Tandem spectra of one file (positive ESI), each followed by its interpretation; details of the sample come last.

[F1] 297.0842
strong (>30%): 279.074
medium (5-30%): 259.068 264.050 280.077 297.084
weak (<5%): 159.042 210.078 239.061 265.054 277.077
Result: Level 2: Flunixin | C14H11F3N2O2 | [M+H]+ | Cc1c(Nc2ncccc2C(=O)O)cccc1C(F)(F)F Regioisomers cannot be ruled out by MS2. tR 4.9 min.
Assigned peaks: 159.042 C8H6F3+ from *c1cccc(C(F)(F)F)c1C; 259.068 C14H9F2N2O+ loss of H3FO; 264.050 C13H7F3N2O+•; 279.074 C14H10F3N2O+ loss of H2O; 297.084 C14H12F3N2O2+ (precursor)

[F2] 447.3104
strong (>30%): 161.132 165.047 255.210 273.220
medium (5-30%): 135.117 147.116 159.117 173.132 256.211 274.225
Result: Ion C27H43O5+, likely [M+H]+ of C27H42O5; structure open. tR 6.9 min.
Structure candidates for C27H42O5 [M+H]+, most likely first: CC1COC2(OC3CC4C5CCC6CC(O)CCC6(C)C5CCC4(C)C3C2C)C(O)C1=O 30%; CC1C2C(CC3C4CCC5CC(O)CCC5(C)C4CCC32C)OC12CCC(C(=O)O)CO2 (in silico) 4%; other 66%
Assigned peaks: 135.117 C10H15+; 147.116 C11H15+; 159.117 C12H15+; 161.132 C12H17+; 173.132 C13H17+; 255.210 C19H27+; 273.220 C19H29O+

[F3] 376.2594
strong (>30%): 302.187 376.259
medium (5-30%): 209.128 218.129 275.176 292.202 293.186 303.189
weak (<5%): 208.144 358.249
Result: The ion is C21H34N3O3+. Likely class: Benzene and substituted derivatives. tR 5.5 min.
Assigned peaks: 208.144 C11H18N3O+; 209.128 C11H17N2O2+; 218.129 C12H16N3O+; 275.176 C16H23N2O2+; 292.202 C16H26N3O2+ loss of C5H8O; 293.186 C16H25N2O3+ loss of C5H9N; 302.187 C17H24N3O2+ loss of C4H10O; 358.249 C21H32N3O2+ loss of H2O; 376.259 C21H34N3O3+ (precursor)

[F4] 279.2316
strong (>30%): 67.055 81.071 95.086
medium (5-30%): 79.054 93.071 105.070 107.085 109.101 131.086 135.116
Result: The ion is C18H31O2+. tR 6.5 min.
Assigned peaks: 79.054 C6H7+; 81.071 C6H9+; 93.071 C7H9+; 95.086 C7H11+; 105.070 C8H9+; 107.085 C8H11+; 109.101 C8H13+; 131.086 C10H11+; 135.116 C10H15+

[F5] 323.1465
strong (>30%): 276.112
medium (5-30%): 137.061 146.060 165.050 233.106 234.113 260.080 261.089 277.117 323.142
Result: Not annotated. tR 4.6 min.

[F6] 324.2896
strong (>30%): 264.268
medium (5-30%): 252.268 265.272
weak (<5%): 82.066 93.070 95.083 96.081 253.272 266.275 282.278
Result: The ion is C20H38NO2+. tR 7.0 min.
Assigned peaks: 82.066 C5H8N+; 252.268 C17H34N+ loss of C3H4O2; 264.268 C18H34N+ loss of C2H4O2

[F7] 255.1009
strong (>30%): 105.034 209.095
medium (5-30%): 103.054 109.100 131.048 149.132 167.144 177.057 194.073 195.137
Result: Best structure, with high confidence: Ketoprofen, CC(C(=O)O)c1cccc(C(=O)c2ccccc2)c1 (C16H14O3, [M+H]+). Likely class: Benzene and substituted derivatives. tR 5.0 min.
Structure candidates for C16H14O3 [M+H]+, most likely first: Ketoprofen, CC(C(=O)O)c1cccc(C(=O)c2ccccc2)c1 99%; other 1%
Assigned peaks: 103.054 C8H7+; 105.034 C7H5O+ benzoyl; 131.048 C9H7O+; 194.073 C14H10O+•; 209.095 C15H13O+ loss of CH2O2

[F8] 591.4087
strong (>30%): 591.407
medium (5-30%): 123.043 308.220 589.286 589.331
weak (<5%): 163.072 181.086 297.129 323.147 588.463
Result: No annotation. tR 6.9 min.

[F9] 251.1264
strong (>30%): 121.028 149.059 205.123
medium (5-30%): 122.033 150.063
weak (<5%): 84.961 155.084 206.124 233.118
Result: Ion C14H19O4+, likely [M+H]+ of C14H18O4; structure open. Likely class: Organooxygen compounds. tR 4.8 min.
Assigned peaks: 121.028 C7H5O2+; 149.059 C9H9O2+; 205.123 C13H17O2+ loss of CH2O2; 233.118 C14H17O3+ loss of H2O

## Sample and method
Organism listed for the study: Rhinoceros
Acquired on: maXis
Study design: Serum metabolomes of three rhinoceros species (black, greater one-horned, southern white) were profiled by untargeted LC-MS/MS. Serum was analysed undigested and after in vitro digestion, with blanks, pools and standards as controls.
Preparation in this study: Serum extracted with methanol; C18 reversed-phase UHPLC on Bruker maXis Q-TOF, positive mode LC-MS/MS.
Extract: methanol
Treatment: digested
Material: serum
Study: SD Zoo - Rhino serum - 2020
Tags: Rhino, serum metabolome
